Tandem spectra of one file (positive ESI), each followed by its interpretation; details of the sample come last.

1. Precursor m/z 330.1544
(313.1278,672) <C15H21O7+>
(313.0907,132)
(298.1276,120)
(295.1534,171)
(295.1177,999) <C15H19O6+>
(295.0815,148)
(281.1027,252) <C14H17O6+>
(277.1432,162)
(277.1072,529) <C15H17O5+>
(267.1228,412) <C14H19O5+>
(267.0873,137) <C13H15O6+>
(263.0916,156) <C14H15O5+>
(259.0977,161) <C15H15O4+>
(253.1077,150) <C13H17O5+>
(249.1119,449) <C14H17O4+>
(235.0960,311) <C13H15O4+>
(231.1022,274) <C14H15O3+>
(221.1162,201)
(221.0805,170) <C12H13O4+>
(217.0863,175) <C13H13O3+>
(207.1015,232) <C12H15O3+>
(205.1229,159) <C13H17O2+>
(203.1064,200) <C13H15O2+>
(203.0705,132) <C12H11O3+>
(193.0860,127) <C11H13O3+>
(191.1071,132) <C12H15O2+>
(189.0916,156) <C12H13O2+>
(179.0701,109) <C10H11O3+>
(175.1114,113) <C12H15O+>
(175.0755,130) <C11H11O2+>
(173.0967,145) <C12H13O+>
(163.0756,129) <C10H11O2+>
(161.0960,118) <C11H13O+>
(137.0604,112) <C8H9O2+>
(102.0917,409)
(99.0444,118) <C5H7O2+>
ID: Ion formula C15H24NO7+; adduct and structure open. tR 247 s.

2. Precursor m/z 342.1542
(342.1568,423) <C16H24NO7+ (precursor)>
(325.1674,116)
(325.1290,999) <C16H21O7+>
(325.0912,144)
(324.1451,202) <C16H22NO6+>
(324.1079,171)
(310.1650,184)
(310.1293,247) <C15H20NO6+>
(307.1543,300)
(307.1180,901) <C16H19O6+>
(307.0809,179)
(293.1052,134)
(292.1192,133) <C15H18NO5+>
(289.1433,239)
(289.1071,463) <C16H17O5+>
(279.1231,364) <C15H19O5+>
(275.0920,133) <C15H15O5+>
(274.2030,126)
(264.1219,108)
(261.1125,549) <C15H17O4+>
(250.1080,117) <C13H16NO4+>
(247.0962,183) <C14H15O4+>
(243.1009,261) <C15H15O3+>
(233.1175,155) <C14H17O3+>
(219.1021,202) <C13H15O3+>
(215.1069,205) <C14H15O2+>
(203.1073,125) <C13H15O2+>
(201.0913,139) <C13H13O2+>
(191.1073,114) <C12H15O2+>
(187.1120,143) <C13H15O+>
(177.0911,107) <C11H13O2+>
(173.0959,168) <C12H13O+>
(159.0803,163) <C11H11O+>
(117.0550,137) <C5H9O3+>
(99.0445,286) <C5H7O2+>
(87.0445,127) <C4H7O2+>
ID: Ion formula C16H24NO7+; adduct and structure open. tR 249 s.

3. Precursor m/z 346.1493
(329.1587,126)
(329.1223,585) <C15H21O8+>
(311.1490,348)
(311.1125,999) <C15H19O7+>
(297.0974,285) <C14H17O7+>
(293.1387,390)
(293.1022,575) <C15H17O6+>
(283.1176,541) <C14H19O6+>
(279.0861,245) <C14H15O6+>
(275.1274,208)
(275.0906,167) <C15H15O5+>
(269.1017,158) <C13H17O6+>
(265.1075,549) <C14H17O5+>
(261.0756,171) <C14H13O5+>
(251.0912,412) <C13H15O5+>
(249.1134,132) <C14H17O4+>
(247.1328,154)
(247.0960,270) <C14H15O4+>
(237.1127,197) <C13H17O4+>
(233.0811,278) <C13H13O4+>
(223.0954,224)
(221.1175,187) <C13H17O3+>
(219.1012,280) <C13H15O3+>
(209.0806,119) <C11H13O4+>
(207.1007,116)
(205.0859,245) <C12H13O3+>
(193.0860,122) <C11H13O3+>
(191.1071,219) <C12H15O2+>
(191.0706,216)
(179.1067,118) <C11H15O2+>
(177.0906,233) <C11H13O2+>
(167.0701,149) <C9H11O3+>
(165.0548,119) <C9H9O3+>
(159.0805,128) <C11H11O+>
(139.0753,119) <C8H11O2+>
(109.0652,129) <C7H9O+>
ID: Ion C15H24NO8+, likely [M+NH4]+ of C15H20O8; structure open. tR 251 s.

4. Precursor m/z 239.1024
(239.1027,999) <C11H15N2O4+ (precursor)>
(222.0762,7)
(221.1165,12)
(221.0926,169) <C11H13N2O3+>
(208.0603,13) <C10H10NO4+>
(207.1125,25)
(207.0767,175) <C10H11N2O3+>
(203.1064,8)
(194.1039,21)
(193.0983,50) <C10H13N2O2+>
(189.0661,50) <C10H9N2O2+>
(180.0891,44) <C9H12N2O2+•>
(179.1039,14)
(179.0822,65) <C9H11N2O2+>
(179.0697,9)
(175.1118,7)
(175.0753,7)
(165.0910,7)
(161.0958,12)
(161.0709,280) <C9H9N2O+>
(151.0757,11)
(147.0802,10)
(147.0551,20) <C8H7N2O+>
(145.0758,11)
(137.0597,9)
(135.0803,7)
(134.0835,15)
(133.1011,7)
(133.0761,39) <C8H9N2+>
(133.0651,10)
(121.0760,10)
(121.0649,7)
(119.0854,8)
(109.0649,6)
(105.0702,10)
(93.0701,7)
ID: Ion C11H15N2O4+, likely [M+H]+ of C11H14N2O4; structure open. tR 253 s.
Chance of each structure for C11H14N2O4 [M+H]+: 3-[5-(3-methoxy-3-oxopropyl)pyrazin-2-yl]propanoic acid, COC(=O)CCc1cnc(CCC(=O)O)cn1: 17%; none of these: 83%

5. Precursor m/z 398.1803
(398.1842,245) <C19H28NO8+ (precursor)>
(381.1583,639)
(381.1104,405)
(380.1321,146)
(366.1177,182)
(363.1439,999) <C19H23O7+>
(363.1063,384)
(349.0948,126)
(345.1704,112)
(345.1333,594) <C19H21O6+>
(345.0959,171)
(335.1451,294)
(335.1144,275) <C17H19O7+>
(327.1245,241) <C19H19O5+>
(321.1337,132) <C17H21O6+>
(320.1133,115) <C16H18NO6+>
(317.1387,469) <C18H21O5+>
(317.1018,239) <C17H17O6+>
(303.1239,204) <C17H19O5+>
(299.1280,265) <C18H19O4+>
(299.0918,125) <C17H15O5+>
(289.1440,155) <C17H21O4+>
(285.1122,143) <C17H17O4+>
(281.1171,125) <C18H17O3+>
(275.1285,128) <C16H19O4+>
(271.1328,204) <C17H19O3+>
(257.1171,175) <C16H17O3+>
(253.1222,124) <C17H17O2+>
(229.1226,129) <C15H17O2+>
(213.1272,120) <C15H17O+>
(185.0961,113) <C13H13O+>
(181.0495,139) <C9H9O4+>
(173.0963,126) <C12H13O+>
(155.0340,140) <C7H7O4+>
(153.0546,113) <C8H9O3+>
(135.0804,130) <C9H11O+>
ID: Ion C19H28NO8+, likely [M+NH4]+ of C19H24O8; structure open. tR 259 s.

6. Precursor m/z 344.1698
(327.1446,635) <C16H23O7+>
(327.1066,567)
(309.1332,999) <C16H21O6+>
(309.0964,722)
(295.1175,184) <C15H19O6+>
(291.1226,667) <C16H19O5+>
(291.0871,245)
(284.9943,669)
(281.1383,340) <C15H21O5+>
(281.1025,304) <C14H17O6+>
(277.1067,202) <C15H17O5+>
(277.0703,171)
(273.1118,235) <C16H17O4+>
(267.1223,182) <C14H19O5+>
(263.1273,482) <C15H19O4+>
(263.0920,282) <C14H15O5+>
(249.1121,210) <C14H17O4+>
(249.0759,162) <C13H13O5+>
(245.1173,323) <C15H17O3+>
(235.0963,195) <C13H15O4+>
(231.1016,213) <C14H15O3+>
(221.0806,172)
(217.1223,210) <C14H17O2+>
(217.0853,283) <C13H13O3+>
(205.0866,162)
(204.0780,213)
(203.1070,356) <C13H15O2+>
(203.0704,160)
(200.9726,166)
(191.1070,204) <C12H15O2+>
(189.0916,189) <C12H13O2+>
(177.0910,204) <C11H13O2+>
(175.0750,174) <C11H11O2+>
(159.0804,671) <C11H11O+>
(158.0726,636) <C11H10O+•>
(86.0969,161)
ID: Ion C16H26NO7+, likely [M+NH4]+ of C16H22O7; structure open. tR 259 s.

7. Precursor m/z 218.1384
(201.1121,147) <C10H17O4+>
(190.0495,27)
(169.0860,28)
(155.1066,999) <C9H15O2+>
(151.0755,23)
(143.0703,52) <C7H11O3+>
(115.0756,55) <C6H11O2+>
(113.0964,115) <C7H13O+>
(97.0652,230) <C6H9O+>
(95.0859,75) <C7H11+>
ID: Ion formula C10H20NO4+; adduct and structure open. tR 261 s.

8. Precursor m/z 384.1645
(367.1767,128)
(367.1382,999) <C18H23O8+>
(366.1566,184) <C18H24NO7+>
(352.1370,141)
(349.1646,248)
(349.1287,952) <C18H21O7+>
(335.1161,155)
(331.1546,332)
(331.1174,399) <C18H19O6+>
(321.1331,484) <C17H21O6+>
(320.1504,118) <C17H22NO5+>
(313.1432,122)
(313.1064,141) <C18H17O5+>
(307.1182,152) <C16H19O6+>
(303.1593,179)
(303.1229,473) <C17H19O5+>
(289.1079,176) <C16H17O5+>
(287.1282,108) <C17H19O4+>
(285.1481,126)
(285.1128,261) <C17H17O4+>
(275.1283,235) <C16H19O4+>
(275.0922,119) <C15H15O5+>
(271.0970,187) <C16H15O4+>
(261.1133,141) <C15H17O4+>
(257.1173,150) <C16H17O3+>
(243.1021,137) <C15H15O3+>
(239.1062,105) <C16H15O2+>
(227.1066,115) <C15H15O2+>
(219.1023,105) <C13H15O3+>
(215.1068,113) <C14H15O2+>
(203.1067,110) <C13H15O2+>
(133.0860,108) <C6H13O3+>
(123.0804,107) <C8H11O+>
(103.0393,210) <C4H7O3+>
(89.0601,168) <C4H9O2+>
(87.0446,114) <C4H7O2+>
ID: Ion formula C18H26NO8+; adduct and structure open. tR 262 s.

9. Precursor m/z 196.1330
(196.1331,999) <C11H18NO2+ (precursor)>
(179.1068,15)
(178.1225,616) <C11H16NO+>
(164.0705,51)
(154.1225,63) <C9H16NO+>
(152.1433,37) <C10H18N+>
(136.1119,16)
(136.0756,145) <C8H10NO+>
(110.0967,263) <C7H12N+>
(110.0603,52) <C6H8NO+>
(107.0493,57) <C7H7O+>
(107.0398,23)
(106.0373,23)
(105.0338,40) <C7H5O+>
(96.0448,47) <C5H6NO+>
(93.0702,19)
ID: Ion formula C11H18NO2+; adduct and structure open. tR 262 s.

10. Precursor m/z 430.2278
(430.2270,53) <C17H36NO11+ (precursor)>
(413.1989,29)
(413.1446,49)
(395.1718,28)
(395.1302,94)
(381.1144,32)
(377.1664,37)
(377.1184,62)
(367.1382,39)
(363.1066,30)
(359.1497,23)
(359.1121,34)
(349.1275,78)
(335.1124,34)
(331.1549,32)
(331.1173,40)
(321.1337,26)
(317.1017,37)
(307.1182,25)
(303.1228,26)
(289.1071,28)
(285.1124,28)
(275.1282,21)
(271.0970,24)
(261.1119,20)
(249.1333,22)
(235.1173,25)
(161.0808,101) <C7H13O4+>
(147.1017,22)
(147.0652,43) <C6H11O4+>
(133.0859,30)
(117.0548,999) <C5H9O3+>
(103.0757,73) <C5H11O2+>
(103.0393,458) <C4H7O3+>
(89.0602,47) <C4H9O2+>
(87.0446,37)
ID: Ion C17H36NO11+, likely [M+NH4]+ of C17H32O11; structure open. tR 263 s.
Chance of each structure for C17H32O11 [M+NH4]+: COC(=O)COCCOCCOCCOCCOCCOCCOCC(=O)O: 44%; none of these: 56%

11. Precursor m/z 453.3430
(453.3431,999) <C24H45N4O4+ (precursor)>
(435.3327,602) <C24H43N4O3+>
(340.2592,40) <C18H34N3O3+>
(339.2747,28) <C18H35N4O2+>
(322.2486,302) <C18H32N3O2+>
(321.2638,20)
(228.1593,72) <C12H22NO3+>
(227.1753,40) <C12H23N2O2+>
(226.1912,82) <C12H24N3O+>
(209.1647,294) <C12H21N2O+>
(208.1804,15)
(114.0916,251) <C6H12NO+>
(113.1075,42) <C6H13N2+>
(96.0812,91) <C6H10N+>
ID: Ion formula C24H45N4O4+; adduct and structure open. tR 265 s.

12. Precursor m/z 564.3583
(547.3320,108) <C24H51O13+>
(283.1749,27)
(221.1381,34) <C10H21O5+ from *CCOCCOCCOCCOCCO>
(177.1121,214) <C8H17O4+ from *CCOCCOCCOCCO>
(175.0967,25) <C8H15O4+>
(133.0860,671) <C6H13O3+ from *CCOCCOCCO>
(131.0703,41) <C6H11O3+>
(130.0863,25)
(107.0706,31)
(89.0602,999) <C4H9O2+ from *CCOCCO>
(87.0446,112) <C4H7O2+>
ID: Neutral formula C24H50O13 ([M+NH4]+); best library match dodecaethylene glycol, SMILES OCCOCCOCCOCCOCCOCCOCCOCCOCCOCCOCCOCCO. tR 265 s.

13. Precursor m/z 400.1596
(400.1612,168) <C18H26NO9+ (precursor)>
(383.1715,282)
(383.1295,618)
(365.1604,485)
(365.1228,999) <C18H21O8+>
(351.1082,182) <C17H19O8+>
(347.1497,557)
(347.1123,586) <C18H19O7+>
(337.1283,534) <C17H21O7+>
(333.0961,186) <C17H17O7+>
(329.1386,236)
(323.1123,196) <C16H19O7+>
(319.1541,290)
(319.1177,542) <C17H19O6+>
(305.1384,195) <C17H21O5+>
(305.1025,213) <C16H17O6+>
(301.1439,330)
(301.1071,373) <C17H17O5+>
(291.1229,342) <C16H19O5+>
(287.1278,186) <C17H19O4+>
(287.0920,250) <C16H15O5+>
(283.1330,164)
(273.1476,163)
(273.1125,217) <C16H17O4+>
(259.1328,161) <C16H19O3+>
(259.0967,277) <C15H15O4+>
(245.1175,218) <C15H17O3+>
(243.1015,148) <C15H15O3+>
(241.1225,147) <C16H17O2+>
(231.1017,157) <C14H15O3+>
(229.1223,178) <C15H17O2+>
(217.0863,165) <C13H13O3+>
(215.1061,196) <C14H15O2+>
(189.0914,173) <C12H13O2+>
(117.0549,203) <C5H9O3+>
(99.0444,202) <C5H7O2+>
ID: Ion C18H26NO9+, likely [M+NH4]+ of C18H22O9; structure open. tR 266 s.

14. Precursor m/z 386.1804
(369.1550,530) <C18H25O8+>
(369.1172,380)
(351.1443,999) <C18H23O7+>
(351.1068,609)
(337.1304,209)
(337.0918,136)
(333.1708,157)
(333.1332,684) <C18H21O6+>
(333.0966,209)
(323.1493,348) <C17H23O6+>
(323.1122,353) <C16H19O7+>
(319.1185,163) <C17H19O6+>
(315.1230,223) <C18H19O5+>
(309.1335,170) <C16H21O6+>
(309.0965,126) <C15H17O7+>
(305.1387,497) <C17H21O5+>
(305.1020,325) <C16H17O6+>
(291.1233,272) <C16H19O5+>
(291.0889,153)
(287.1281,315) <C17H19O4+>
(277.1439,179) <C16H21O4+>
(277.1087,218)
(273.1124,247) <C16H17O4+>
(269.1168,128) <C17H17O3+>
(263.1282,129) <C15H19O4+>
(261.1114,154) <C15H17O4+>
(259.1331,231) <C16H19O3+>
(259.0970,174) <C15H15O4+>
(245.1176,219) <C15H17O3+>
(245.0815,150)
(241.1224,193) <C16H17O2+>
(231.1017,170)
(203.1071,133) <C13H15O2+>
(201.0910,169) <C13H13O2+>
(199.1124,132) <C14H15O+>
(189.0913,140) <C12H13O2+>
ID: Ion C18H28NO8+, likely [M+NH4]+ of C18H24O8; structure open. tR 268 s.

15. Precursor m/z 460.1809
(443.2475,95)
(443.1539,38)
(425.1432,62) <C20H25O10+>
(415.2524,66)
(411.1276,51) <C19H23O10+>
(407.1760,33)
(407.1283,87)
(397.1497,48) <C19H25O9+>
(393.1162,55)
(389.1604,35)
(389.1210,31)
(379.1389,73) <C19H23O8+>
(375.1059,34)
(365.1223,44) <C18H21O8+>
(361.1275,44) <C19H21O7+>
(347.1504,28)
(347.1124,58) <C18H19O7+>
(333.1341,45) <C18H21O6+>
(329.1029,37)
(319.1188,54) <C17H19O6+>
(315.1235,33)
(301.1089,29)
(291.1237,29)
(287.1280,29)
(259.0964,34)
(231.1023,35)
(205.1071,37)
(177.1120,139) <C8H17O4+>
(161.0811,119) <C7H13O4+>
(133.0860,448) <C6H13O3+>
(130.0864,29)
(117.0549,999) <C5H9O3+>
(103.0756,39)
(103.0395,54) <C4H7O3+>
(89.0602,591) <C4H9O2+>
(87.0446,55) <C4H7O2+>
ID: Ion formula C20H30NO11+; adduct and structure open. This ion alone may not settle the call. tR 270 s.

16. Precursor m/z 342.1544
(342.1526,293) <C16H24NO7+ (precursor)>
(325.2231,105)
(325.1652,209)
(325.1286,942) <C16H21O7+>
(324.1451,255) <C16H22NO6+>
(310.1292,213) <C15H20NO6+>
(307.1538,314)
(307.1178,999) <C16H19O6+>
(307.0817,104)
(293.1033,162) <C15H17O6+>
(292.1197,122)
(289.1435,225)
(289.1071,310) <C16H17O5+>
(279.1233,413) <C15H19O5+>
(275.0922,131) <C15H15O5+>
(265.1072,157) <C14H17O5+>
(264.0873,100) <C13H14NO5+>
(261.1490,122)
(261.1124,393) <C15H17O4+>
(247.0955,275)
(243.1017,201) <C15H15O3+>
(233.1172,161) <C14H17O3+>
(229.0857,190) <C14H13O3+>
(219.1018,129) <C13H15O3+>
(217.1226,178) <C14H17O2+>
(215.1066,193) <C14H15O2+>
(203.1068,100) <C13H15O2+>
(201.0919,119) <C13H13O2+>
(189.0911,130) <C12H13O2+>
(187.1103,99)
(175.1120,98) <C12H15O+>
(159.0807,109) <C11H11O+>
(133.0859,402) <C6H13O3+>
(117.0550,540) <C5H9O3+>
(103.0757,284) <C5H11O2+>
(89.0603,257) <C4H9O2+>
ID: Ion formula C16H24NO7+; adduct and structure open. tR 272 s.

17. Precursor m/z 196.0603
(196.0604,778) <C9H10NO4+ (precursor)>
(182.0448,636) <C8H8NO4+>
(178.1222,28)
(178.0858,32)
(164.0704,25)
(154.0498,494) <C7H8NO3+>
(150.0913,22)
(140.0342,999) <C6H6NO3+>
(136.0757,78)
(94.0657,51) <C6H8N+>
(92.0500,20)
ID: Ion formula C9H10NO4+; adduct and structure open. tR 274 s.

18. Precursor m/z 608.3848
(591.3621,99)
(489.4478,20)
(283.1764,24)
(221.1386,42) <C10H21O5+>
(177.1122,215) <C8H17O4+>
(175.0970,29)
(133.0860,787) <C6H13O3+>
(131.0701,67)
(130.0870,36)
(117.0550,32)
(89.0602,999) <C4H9O2+>
(87.0447,124) <C4H7O2+>
ID: [M+NH4]+ of C26H54O14. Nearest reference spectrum HO-PEG13-OH, OCCOCCOCCOCCOCCOCCOCCOCCOCCOCCOCCOCCOCCO; the fit is partial, so an isomer is as likely. tR 277 s.

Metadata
Mass spectrometer: Q Exactive
Run type: pooled QC
Method: acidic mobile phase
Dataset: 2D-DOM I
